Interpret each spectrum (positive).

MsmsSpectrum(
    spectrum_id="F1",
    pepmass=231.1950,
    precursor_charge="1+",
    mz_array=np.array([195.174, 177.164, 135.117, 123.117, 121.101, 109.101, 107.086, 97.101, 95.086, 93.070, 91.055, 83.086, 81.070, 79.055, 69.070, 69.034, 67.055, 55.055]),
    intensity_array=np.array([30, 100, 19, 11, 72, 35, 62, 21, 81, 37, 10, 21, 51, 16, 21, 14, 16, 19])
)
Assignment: Ion C13H27O3+, likely [M+H]+ of C13H26O3; structure open. (p = 0.96). Collision energy 27.5.
Peak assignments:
195.174 C13H23O+
177.164 C13H21+
135.117 C10H15+
123.117 C9H15+
121.101 C9H13+
109.101 C8H13+
107.086 C8H11+
97.101 C7H13+
95.086 C7H11+
93.070 C7H9+
91.055 C7H7+
83.086 C6H11+
81.070 C6H9+
79.055 C6H7+
69.070 C5H9+
69.034 C4H5O+
67.055 C5H7+
55.055 C4H7+

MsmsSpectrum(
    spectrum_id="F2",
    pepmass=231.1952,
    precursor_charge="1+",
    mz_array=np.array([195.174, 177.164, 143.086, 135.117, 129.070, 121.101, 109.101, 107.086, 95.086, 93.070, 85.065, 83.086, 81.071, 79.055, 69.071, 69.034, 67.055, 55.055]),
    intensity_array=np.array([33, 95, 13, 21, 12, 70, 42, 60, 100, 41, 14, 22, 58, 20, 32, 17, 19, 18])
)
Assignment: Ion C13H27O3+, likely [M+H]+ of C13H26O3; structure open. (p = 0.97). Collision energy 27.5.
Peak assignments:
195.174 C13H23O+
177.164 C13H21+
135.117 C10H15+
121.101 C9H13+
109.101 C8H13+
107.086 C8H11+
95.086 C7H11+
93.070 C7H9+
85.065 C5H9O+
83.086 C6H11+
81.071 C6H9+
79.055 C6H7+
69.071 C5H9+
69.034 C4H5O+
67.055 C5H7+
55.055 C4H7+

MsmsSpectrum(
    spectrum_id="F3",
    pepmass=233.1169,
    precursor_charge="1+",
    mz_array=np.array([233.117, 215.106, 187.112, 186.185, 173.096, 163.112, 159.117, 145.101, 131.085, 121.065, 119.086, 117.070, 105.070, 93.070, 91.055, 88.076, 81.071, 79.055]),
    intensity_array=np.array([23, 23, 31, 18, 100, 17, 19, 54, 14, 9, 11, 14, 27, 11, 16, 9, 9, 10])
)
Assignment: Level 3: related to the [M+H]+ ion of Leucodin, CC1=C2C(=O)CC(C)=C2C2OC(=O)C(C)C2CC1, with -CH2 (-14.0157 Da). (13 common, 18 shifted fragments) Formula C14H16O3, [M+H]+. The scaffold is a hypothesis. Collision energy 27.5.
Peak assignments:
233.117 precursor
215.106 C14H15O2+
187.112 C13H15O+
173.096 C12H13O+
163.112 C11H15O+
159.117 C12H15+
145.101 C11H13+
131.085 C10H11+
121.065 C8H9O+
119.086 C9H11+
117.070 C9H9+
105.070 C8H9+
93.070 C7H9+
91.055 C7H7+
81.071 C6H9+
79.055 C6H7+

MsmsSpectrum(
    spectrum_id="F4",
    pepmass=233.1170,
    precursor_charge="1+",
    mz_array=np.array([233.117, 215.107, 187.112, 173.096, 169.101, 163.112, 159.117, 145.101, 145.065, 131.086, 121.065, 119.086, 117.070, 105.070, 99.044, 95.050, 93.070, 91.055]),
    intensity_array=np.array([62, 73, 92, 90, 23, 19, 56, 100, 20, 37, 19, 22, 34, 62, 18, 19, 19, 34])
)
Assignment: Ion formula C14H17O3+; adduct and structure open. (p = 1.00). Collision energy 27.5.
Peak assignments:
233.117 precursor
215.107 C14H15O2+
187.112 C13H15O+
173.096 C12H13O+
169.101 C13H13+
163.112 C11H15O+
159.117 C12H15+
145.101 C11H13+
145.065 C10H9O+
131.086 C10H11+
121.065 C8H9O+
119.086 C9H11+
117.070 C9H9+
105.070 C8H9+
99.044 C5H7O2+
95.050 C6H7O+
93.070 C7H9+
91.055 C7H7+

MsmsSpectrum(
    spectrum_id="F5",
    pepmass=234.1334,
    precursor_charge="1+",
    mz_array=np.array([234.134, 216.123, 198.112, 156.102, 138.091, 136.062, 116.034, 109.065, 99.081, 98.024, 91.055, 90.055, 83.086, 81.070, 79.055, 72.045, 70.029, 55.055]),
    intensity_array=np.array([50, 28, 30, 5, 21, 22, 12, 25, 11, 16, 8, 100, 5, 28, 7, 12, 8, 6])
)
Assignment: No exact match. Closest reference: pantothenic acid, CC(C)(CO)C(O)C(=O)NCCC(=O)O ([M+H]+ 220.1179), shifted by +14.0157 (+CH2). (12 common, 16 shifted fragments) So [M+H]+ of C10H19NO5. Suggests one more CH2 (methylated form or homolog). Treat the relationship as a lead only. Collision energy 27.5.
Peak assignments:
234.134 precursor
216.123 C10H18NO4+
198.112 C10H16NO3+
156.102 C8H14NO2+
138.091 C8H12NO+
116.034 C4H6NO3+
109.065 C7H9O+
99.081 C6H11O+
98.024 C4H4NO2+
90.055 C3H8NO2+
83.086 C6H11+
81.070 C6H9+
79.055 C6H7+
72.045 C3H6NO+
70.029 C3H4NO+
55.055 C4H7+

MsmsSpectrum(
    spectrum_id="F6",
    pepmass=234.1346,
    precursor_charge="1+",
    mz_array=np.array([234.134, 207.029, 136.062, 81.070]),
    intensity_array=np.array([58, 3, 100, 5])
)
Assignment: Ion formula C11H16N5O+; adduct and structure open. Class: Imidazopyrimidines. (p = 0.99). Collision energy 27.5.
Peak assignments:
234.134 precursor
136.062 C5H6N5+
81.070 C6H9+

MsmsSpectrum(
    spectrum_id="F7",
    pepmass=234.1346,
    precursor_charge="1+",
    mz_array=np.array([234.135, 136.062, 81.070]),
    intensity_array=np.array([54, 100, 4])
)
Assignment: Ion formula C11H16N5O+; adduct and structure open. Class: Imidazopyrimidines. (p = 0.99). Collision energy 27.5.
Peak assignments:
234.135 precursor
136.062 C5H6N5+
81.070 C6H9+

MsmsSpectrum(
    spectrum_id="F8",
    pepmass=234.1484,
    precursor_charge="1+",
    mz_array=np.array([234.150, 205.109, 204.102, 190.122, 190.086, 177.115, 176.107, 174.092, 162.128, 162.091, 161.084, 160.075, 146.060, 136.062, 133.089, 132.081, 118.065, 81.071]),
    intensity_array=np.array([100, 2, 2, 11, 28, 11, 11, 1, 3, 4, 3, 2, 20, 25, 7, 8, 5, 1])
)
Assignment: Ion formula C14H20NO2+; adduct and structure open. (p = 0.95). Collision energy 27.5.
Peak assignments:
234.150 precursor
204.102 C12H14NO2+
190.122 C12H16NO+
190.086 C11H12NO2+
176.107 C11H14NO+
174.092 C11H12NO+
162.128 C11H16N+
162.091 C10H12NO+
161.084 C10H11NO+•
160.075 C10H10NO+
146.060 C9H8NO+
132.081 C9H10N+
118.065 C8H8N+
81.071 C6H9+

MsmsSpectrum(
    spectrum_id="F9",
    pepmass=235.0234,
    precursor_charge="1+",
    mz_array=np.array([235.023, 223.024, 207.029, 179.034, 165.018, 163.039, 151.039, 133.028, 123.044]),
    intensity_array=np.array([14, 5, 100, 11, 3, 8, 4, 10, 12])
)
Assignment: Ion C11H7O6+, likely [M+H]+ of C11H6O6; structure open. (p = 0.87). Collision energy 27.5.
Peak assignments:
235.023 precursor
207.029 C10H7O5+
179.034 C9H7O4+
163.039 C9H7O3+
151.039 C8H7O3+
133.028 C8H5O2+

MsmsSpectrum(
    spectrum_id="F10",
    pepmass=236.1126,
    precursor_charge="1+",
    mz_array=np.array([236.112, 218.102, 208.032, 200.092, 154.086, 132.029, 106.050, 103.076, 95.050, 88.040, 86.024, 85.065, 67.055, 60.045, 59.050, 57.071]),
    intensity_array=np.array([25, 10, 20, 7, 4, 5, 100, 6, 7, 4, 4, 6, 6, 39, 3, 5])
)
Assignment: Ion C9H18NO6+, likely [M+H]+ of C9H17NO6; structure open. (p = 0.98). Collision energy 27.5.
Candidates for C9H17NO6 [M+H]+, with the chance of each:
0.09 CC(C)(CO)C(O)C(=O)NCC(O)C(=O)O (in silico)
0.03 CC(C)(CO)C(O)C(=O)NC(CO)C(=O)O (in silico)
0.88 something else
Peak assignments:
236.112 precursor
218.102 C9H16NO5+
200.092 C9H14NO4+
132.029 C4H6NO4+
106.050 C3H8NO3+
103.076 C5H11O2+
95.050 C6H7O+
88.040 C3H6NO2+
85.065 C5H9O+
67.055 C5H7+
60.045 C2H6NO+
57.071 C4H9+

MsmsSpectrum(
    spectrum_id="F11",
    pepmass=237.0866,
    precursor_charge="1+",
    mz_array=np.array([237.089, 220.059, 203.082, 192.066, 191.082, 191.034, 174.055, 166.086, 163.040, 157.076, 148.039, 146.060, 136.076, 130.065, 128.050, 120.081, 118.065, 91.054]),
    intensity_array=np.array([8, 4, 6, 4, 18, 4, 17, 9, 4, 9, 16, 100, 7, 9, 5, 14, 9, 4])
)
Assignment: Ion C11H13N2O4+, likely [M+H]+ of C11H12N2O4; structure open. (p = 0.92). Collision energy 27.5.
Candidates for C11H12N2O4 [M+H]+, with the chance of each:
0.21 O=C(O)C1CC2(OO)c3ccccc3NC2N1
0.11 NC(CC12OOC1Nc1ccccc12)C(=O)O
0.08 Formylkynurenine, NC(CC(=O)c1ccccc1NC=O)C(=O)O
0.07 O=C(O)C1CC2c3ccccc3N(O)C2(O)N1
0.06 2-amino-3-[(3S)-3-hydroperoxyindol-3-yl]propanoic acid, NC(CC1(OO)C=Nc2ccccc21)C(=O)O
0.47 something else
Peak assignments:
237.089 precursor
192.066 C10H10NO3+
191.082 C10H11N2O2+
174.055 C10H8NO2+
166.086 C9H12NO2+
157.076 C10H9N2+
148.039 C8H6NO2+
146.060 C9H8NO+
136.076 C8H10NO+
130.065 C9H8N+
128.050 C9H6N+
120.081 C8H10N+
118.065 C8H8N+

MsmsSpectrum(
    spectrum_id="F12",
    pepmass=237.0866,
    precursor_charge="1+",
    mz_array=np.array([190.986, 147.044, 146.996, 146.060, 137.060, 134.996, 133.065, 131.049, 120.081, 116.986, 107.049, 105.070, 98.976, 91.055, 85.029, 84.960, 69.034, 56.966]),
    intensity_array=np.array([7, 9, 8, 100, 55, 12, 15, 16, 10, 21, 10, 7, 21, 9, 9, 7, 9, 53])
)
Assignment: Ion formula C11H13N2O4+; adduct and structure open. (p = 0.94). Collision energy 27.5.
Candidates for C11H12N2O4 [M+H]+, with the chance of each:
0.26 Formylkynurenine, NC(CC(=O)c1ccccc1NC=O)C(=O)O
0.05 4-(2-aminophenyl)-2-formamido-4-oxobutanoic acid, Nc1ccccc1C(=O)CC(NC=O)C(=O)O
0.04 3-(3-hydroxy-2-oxo-2,3-dihydro-1H-indol-3-yl)-alanine, NC(CC1(O)C(=O)Nc2ccccc21)C(=O)O
0.65 something else
Peak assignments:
147.044 C9H7O2+
146.060 C9H8NO+
137.060 C8H9O2+
133.065 C9H9O+
131.049 C9H7O+
120.081 C8H10N+
107.049 C7H7O+
105.070 C8H9+
91.055 C7H7+
85.029 C4H5O2+
69.034 C4H5O+

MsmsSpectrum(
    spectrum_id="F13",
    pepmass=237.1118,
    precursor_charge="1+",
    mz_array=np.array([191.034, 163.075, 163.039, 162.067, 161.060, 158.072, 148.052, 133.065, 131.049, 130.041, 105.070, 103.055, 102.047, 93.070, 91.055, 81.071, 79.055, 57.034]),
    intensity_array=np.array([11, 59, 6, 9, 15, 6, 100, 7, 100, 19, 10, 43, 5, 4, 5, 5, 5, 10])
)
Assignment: Ion formula C13H17O4+; adduct and structure open. (p = 1.00). Collision energy 27.5.
Peak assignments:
163.075 C10H11O2+
163.039 C9H7O3+
161.060 C10H9O2+
148.052 C9H8O2+•
133.065 C9H9O+
131.049 C9H7O+
130.041 C9H6O+•
105.070 C8H9+
103.055 C8H7+
93.070 C7H9+
91.055 C7H7+
81.071 C6H9+
79.055 C6H7+
57.034 C3H5O+

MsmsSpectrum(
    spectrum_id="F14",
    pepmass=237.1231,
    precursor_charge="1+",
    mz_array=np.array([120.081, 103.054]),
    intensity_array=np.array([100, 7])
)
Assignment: Ion C12H17N2O3+, likely [M+H]+ of C12H16N2O3; structure open. Class: Carboxylic acids and derivatives. (p = 0.95). Collision energy 27.5.
Candidates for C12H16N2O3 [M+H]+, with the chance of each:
0.14 2-(ethylcarbamoylamino)-3-phenylpropanoic acid, CCNC(=O)NC(Cc1ccccc1)C(=O)O
0.11 Ala-phe, CC(N)C(=O)NC(Cc1ccccc1)C(=O)O
0.05 beta-Ala-Phe, NCCC(=O)NC(Cc1ccccc1)C(=O)O
0.70 something else
Peak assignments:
120.081 C8H10N+
103.054 C8H7+

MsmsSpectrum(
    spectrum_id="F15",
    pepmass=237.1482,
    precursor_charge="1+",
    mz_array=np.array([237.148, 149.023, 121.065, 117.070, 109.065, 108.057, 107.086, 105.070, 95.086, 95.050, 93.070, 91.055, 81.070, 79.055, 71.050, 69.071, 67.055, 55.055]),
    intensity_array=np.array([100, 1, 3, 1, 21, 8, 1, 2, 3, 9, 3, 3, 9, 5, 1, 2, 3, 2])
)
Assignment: Ion formula C14H21O3+; adduct and structure open. (p = 1.00). Collision energy 27.5.
Peak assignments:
237.148 precursor
121.065 C8H9O+
117.070 C9H9+
109.065 C7H9O+
108.057 C7H8O+•
107.086 C8H11+
105.070 C8H9+
95.086 C7H11+
95.050 C6H7O+
93.070 C7H9+
91.055 C7H7+
81.070 C6H9+
79.055 C6H7+
71.050 C4H7O+
69.071 C5H9+
67.055 C5H7+
55.055 C4H7+

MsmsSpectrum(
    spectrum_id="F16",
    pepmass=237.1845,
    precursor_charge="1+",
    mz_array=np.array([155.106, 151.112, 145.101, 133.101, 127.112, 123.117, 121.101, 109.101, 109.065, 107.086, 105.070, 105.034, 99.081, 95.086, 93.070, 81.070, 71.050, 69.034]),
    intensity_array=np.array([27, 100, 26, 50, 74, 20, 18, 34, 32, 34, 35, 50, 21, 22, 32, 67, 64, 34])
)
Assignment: Ion formula C15H25O2+; adduct and structure open. (p = 1.00). Collision energy 27.5.
Peak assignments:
155.106 C9H15O2+
151.112 C10H15O+
133.101 C10H13+
127.112 C8H15O+
123.117 C9H15+
121.101 C9H13+
109.101 C8H13+
109.065 C7H9O+
107.086 C8H11+
105.070 C8H9+
105.034 C7H5O+
99.081 C6H11O+
95.086 C7H11+
93.070 C7H9+
81.070 C6H9+
71.050 C4H7O+
69.034 C4H5O+

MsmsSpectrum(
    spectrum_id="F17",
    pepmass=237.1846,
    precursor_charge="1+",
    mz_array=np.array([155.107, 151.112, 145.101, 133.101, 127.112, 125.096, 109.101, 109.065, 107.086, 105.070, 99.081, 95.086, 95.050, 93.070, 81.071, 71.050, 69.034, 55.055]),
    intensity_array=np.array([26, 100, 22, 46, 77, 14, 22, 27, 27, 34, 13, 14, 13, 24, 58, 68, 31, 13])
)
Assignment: Ion formula C15H25O2+; adduct and structure open. (p = 1.00). Collision energy 27.5.
Peak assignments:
155.107 C9H15O2+
151.112 C10H15O+
133.101 C10H13+
127.112 C8H15O+
125.096 C8H13O+
109.101 C8H13+
109.065 C7H9O+
107.086 C8H11+
105.070 C8H9+
99.081 C6H11O+
95.086 C7H11+
95.050 C6H7O+
93.070 C7H9+
81.071 C6H9+
71.050 C4H7O+
69.034 C4H5O+
55.055 C4H7+

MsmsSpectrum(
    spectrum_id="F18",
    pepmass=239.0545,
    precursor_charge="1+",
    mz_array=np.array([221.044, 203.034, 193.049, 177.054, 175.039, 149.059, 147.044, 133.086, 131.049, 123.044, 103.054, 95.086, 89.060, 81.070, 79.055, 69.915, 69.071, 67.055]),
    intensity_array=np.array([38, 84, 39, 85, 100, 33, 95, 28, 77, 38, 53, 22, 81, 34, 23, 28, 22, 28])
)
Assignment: Level 4: C11H10O6 | [M+H]+. Collision energy 27.5.
Peak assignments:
221.044 C11H9O5+
203.034 C11H7O4+
193.049 C10H9O4+
177.054 C10H9O3+
175.039 C10H7O3+
149.059 C9H9O2+
147.044 C9H7O2+
131.049 C9H7O+
123.044 C7H7O2+
103.054 C8H7+
79.055 C6H7+
67.055 C5H7+

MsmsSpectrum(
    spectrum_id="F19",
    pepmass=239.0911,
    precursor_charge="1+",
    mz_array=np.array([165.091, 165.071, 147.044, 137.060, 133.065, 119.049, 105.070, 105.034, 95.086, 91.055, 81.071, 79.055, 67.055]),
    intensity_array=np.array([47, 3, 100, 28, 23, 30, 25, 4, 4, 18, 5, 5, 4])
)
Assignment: Ion C12H15O5+, likely [M+H]+ of C12H14O5; structure open. (p = 0.94). Collision energy 27.5.
Peak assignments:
165.091 C10H13O2+
147.044 C9H7O2+
137.060 C8H9O2+
133.065 C9H9O+
119.049 C8H7O+
105.070 C8H9+
105.034 C7H5O+
95.086 C7H11+
91.055 C7H7+
81.071 C6H9+
79.055 C6H7+
67.055 C5H7+

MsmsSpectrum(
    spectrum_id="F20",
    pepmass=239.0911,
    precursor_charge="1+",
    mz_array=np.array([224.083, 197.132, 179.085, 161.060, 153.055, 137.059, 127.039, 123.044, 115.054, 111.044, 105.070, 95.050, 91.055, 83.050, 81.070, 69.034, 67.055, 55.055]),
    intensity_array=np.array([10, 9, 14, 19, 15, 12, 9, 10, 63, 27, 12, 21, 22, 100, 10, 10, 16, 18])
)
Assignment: Ion formula C12H15O5+; adduct and structure open. (p = 0.98). Collision energy 27.5.
Peak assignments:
161.060 C10H9O2+
153.055 C8H9O3+
137.059 C8H9O2+
127.039 C6H7O3+
123.044 C7H7O2+
115.054 C9H7+
111.044 C6H7O2+
105.070 C8H9+
95.050 C6H7O+
91.055 C7H7+
83.050 C5H7O+
81.070 C6H9+
69.034 C4H5O+
67.055 C5H7+
55.055 C4H7+

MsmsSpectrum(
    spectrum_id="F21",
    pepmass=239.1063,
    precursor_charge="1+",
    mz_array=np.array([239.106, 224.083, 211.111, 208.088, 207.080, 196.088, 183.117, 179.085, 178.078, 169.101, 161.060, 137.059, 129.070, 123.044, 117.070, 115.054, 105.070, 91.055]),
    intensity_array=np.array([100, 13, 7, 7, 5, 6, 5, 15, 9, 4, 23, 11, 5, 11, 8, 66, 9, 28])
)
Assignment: Ion formula C16H15O2+; adduct and structure open. (p = 1.00). Collision energy 27.5.
Peak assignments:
239.106 precursor
224.083 C15H12O2+•
211.111 C15H15O+
208.088 C15H12O+•
207.080 C15H11O+
183.117 C14H15+
179.085 C14H11+
178.078 C14H10+•
169.101 C13H13+
161.060 C10H9O2+
137.059 C8H9O2+
129.070 C10H9+
123.044 C7H7O2+
117.070 C9H9+
115.054 C9H7+
105.070 C8H9+
91.055 C7H7+

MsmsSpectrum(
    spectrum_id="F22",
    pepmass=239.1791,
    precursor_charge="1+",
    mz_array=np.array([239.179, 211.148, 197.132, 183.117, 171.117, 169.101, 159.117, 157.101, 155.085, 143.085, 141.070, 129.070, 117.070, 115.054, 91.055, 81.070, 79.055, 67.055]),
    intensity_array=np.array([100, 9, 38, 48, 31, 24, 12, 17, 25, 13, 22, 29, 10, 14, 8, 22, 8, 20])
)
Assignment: Ion formula C18H23+; adduct and structure open. (p = 0.96). Collision energy 27.5.
Peak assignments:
239.179 precursor
211.148 C16H19+
197.132 C15H17+
183.117 C14H15+
171.117 C13H15+
169.101 C13H13+
159.117 C12H15+
157.101 C12H13+
155.085 C12H11+
143.085 C11H11+
141.070 C11H9+
129.070 C10H9+
117.070 C9H9+
115.054 C9H7+
91.055 C7H7+
81.070 C6H9+
79.055 C6H7+
67.055 C5H7+

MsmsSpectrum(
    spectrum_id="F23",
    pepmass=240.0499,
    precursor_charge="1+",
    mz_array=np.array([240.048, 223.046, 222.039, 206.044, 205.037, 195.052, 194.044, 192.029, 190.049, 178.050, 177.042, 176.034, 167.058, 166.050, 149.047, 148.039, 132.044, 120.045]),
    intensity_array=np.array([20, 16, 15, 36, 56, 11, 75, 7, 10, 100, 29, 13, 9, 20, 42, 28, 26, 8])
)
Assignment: Ion C10H10NO6+, likely [M+H]+ of C10H9NO6; structure open. (p = 0.72). Collision energy 27.5.
Peak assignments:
240.048 precursor
222.039 C10H8NO5+
205.037 C10H7NO4+•
195.052 C9H9NO4+•
194.044 C9H8NO4+
192.029 C9H6NO4+
178.050 C9H8NO3+
177.042 C9H7NO3+•
176.034 C9H6NO3+
166.050 C8H8NO3+
149.047 C8H7NO2+•
148.039 C8H6NO2+
132.044 C8H6NO+
120.045 C7H6NO+

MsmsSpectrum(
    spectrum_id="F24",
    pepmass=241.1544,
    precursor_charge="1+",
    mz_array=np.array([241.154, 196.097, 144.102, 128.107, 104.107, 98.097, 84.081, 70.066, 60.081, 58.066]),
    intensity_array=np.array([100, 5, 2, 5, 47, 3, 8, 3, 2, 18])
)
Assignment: Ion formula C12H21N2O3+; adduct and structure open. (p = 0.93). Collision energy 27.5.
Peak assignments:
241.154 precursor
196.097 C10H14NO3+
128.107 C7H14NO+
104.107 C5H14NO+
98.097 C6H12N+
84.081 C5H10N+
70.066 C4H8N+
58.066 C3H8N+

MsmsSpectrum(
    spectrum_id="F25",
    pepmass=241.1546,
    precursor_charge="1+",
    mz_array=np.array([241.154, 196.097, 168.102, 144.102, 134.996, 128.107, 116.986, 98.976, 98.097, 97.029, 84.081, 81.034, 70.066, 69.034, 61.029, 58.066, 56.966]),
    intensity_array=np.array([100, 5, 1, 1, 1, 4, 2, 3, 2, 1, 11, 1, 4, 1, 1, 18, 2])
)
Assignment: Ion formula C12H21N2O3+; adduct and structure open. Class: Carboxylic acids and derivatives. (p = 1.00). Collision energy 27.5.
Candidates, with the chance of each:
0.30 N,N-dimethyl-prolyl-proline, C[N+]1(C)CCCC1C(=O)N1CCCC1C(=O)O as [M]+
0.03 CN(C)CCC=CC(=O)N1CCCC1C(=O)O as [M+H]+ (in silico)
0.67 something else
Peak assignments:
241.154 precursor
196.097 C10H14NO3+
168.102 C9H14NO2+
144.102 C7H14NO2+
128.107 C7H14NO+
98.097 C6H12N+
84.081 C5H10N+
70.066 C4H8N+
58.066 C3H8N+

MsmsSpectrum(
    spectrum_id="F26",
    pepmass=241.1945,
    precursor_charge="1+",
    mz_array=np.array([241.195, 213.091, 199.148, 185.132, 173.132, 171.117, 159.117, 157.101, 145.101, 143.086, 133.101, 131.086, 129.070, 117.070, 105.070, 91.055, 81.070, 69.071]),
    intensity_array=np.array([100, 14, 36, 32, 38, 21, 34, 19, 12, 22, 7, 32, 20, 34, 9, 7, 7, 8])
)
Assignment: Ion formula C18H25+; adduct and structure open. (p = 0.99). Collision energy 27.5.
Peak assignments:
241.195 precursor
199.148 C15H19+
185.132 C14H17+
173.132 C13H17+
171.117 C13H15+
159.117 C12H15+
157.101 C12H13+
145.101 C11H13+
143.086 C11H11+
133.101 C10H13+
131.086 C10H11+
129.070 C10H9+
117.070 C9H9+
105.070 C8H9+
91.055 C7H7+
81.070 C6H9+
69.071 C5H9+

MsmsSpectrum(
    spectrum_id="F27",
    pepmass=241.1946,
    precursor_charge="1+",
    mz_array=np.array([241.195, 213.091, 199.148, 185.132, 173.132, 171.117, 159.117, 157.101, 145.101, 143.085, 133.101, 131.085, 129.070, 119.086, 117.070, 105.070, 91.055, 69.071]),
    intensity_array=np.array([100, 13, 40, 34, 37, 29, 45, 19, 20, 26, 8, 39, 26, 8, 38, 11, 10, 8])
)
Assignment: Ion formula C18H25+; adduct and structure open. (p = 0.99). Collision energy 27.5.
Peak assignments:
241.195 precursor
199.148 C15H19+
185.132 C14H17+
173.132 C13H17+
171.117 C13H15+
159.117 C12H15+
157.101 C12H13+
145.101 C11H13+
143.085 C11H11+
133.101 C10H13+
131.085 C10H11+
129.070 C10H9+
119.086 C9H11+
117.070 C9H9+
105.070 C8H9+
91.055 C7H7+
69.071 C5H9+

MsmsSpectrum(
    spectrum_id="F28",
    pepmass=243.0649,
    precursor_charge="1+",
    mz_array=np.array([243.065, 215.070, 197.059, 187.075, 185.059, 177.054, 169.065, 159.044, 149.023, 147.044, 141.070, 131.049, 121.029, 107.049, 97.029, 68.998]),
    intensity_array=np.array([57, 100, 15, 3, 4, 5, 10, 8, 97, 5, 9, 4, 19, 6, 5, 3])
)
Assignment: Ion C14H11O4+, likely [M+H]+ of C14H10O4; structure open. (p = 0.84). Collision energy 27.5.
Candidates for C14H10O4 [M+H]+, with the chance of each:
0.22 6-hydroxy-3-(4-hydroxyphenyl)-3H-1-benzofuran-2-one, O=C1Oc2cc(O)ccc2C1c1ccc(O)cc1
0.78 something else
Peak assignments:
243.065 precursor
215.070 C13H11O3+
197.059 C13H9O2+
185.059 C12H9O2+
177.054 C10H9O3+
169.065 C12H9O+
159.044 C10H7O2+
149.023 C8H5O3+
147.044 C9H7O2+
141.070 C11H9+
131.049 C9H7O+
121.029 C7H5O2+
107.049 C7H7O+
97.029 C5H5O2+

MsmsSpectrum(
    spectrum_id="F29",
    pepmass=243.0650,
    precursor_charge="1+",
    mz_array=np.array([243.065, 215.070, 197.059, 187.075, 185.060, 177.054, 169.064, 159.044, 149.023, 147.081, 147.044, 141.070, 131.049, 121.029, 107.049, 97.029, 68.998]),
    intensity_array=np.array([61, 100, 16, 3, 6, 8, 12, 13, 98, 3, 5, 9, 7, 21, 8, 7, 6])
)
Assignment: Ion C14H11O4+, likely [M+H]+ of C14H10O4; structure open. (p = 0.83). Collision energy 27.5.
Candidates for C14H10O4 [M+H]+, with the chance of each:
0.22 6-hydroxy-3-(4-hydroxyphenyl)-3H-1-benzofuran-2-one, O=C1Oc2cc(O)ccc2C1c1ccc(O)cc1
0.78 something else
Peak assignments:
243.065 precursor
215.070 C13H11O3+
197.059 C13H9O2+
185.060 C12H9O2+
177.054 C10H9O3+
169.064 C12H9O+
159.044 C10H7O2+
149.023 C8H5O3+
147.044 C9H7O2+
141.070 C11H9+
131.049 C9H7O+
121.029 C7H5O2+
107.049 C7H7O+
97.029 C5H5O2+
68.998 C3HO2+
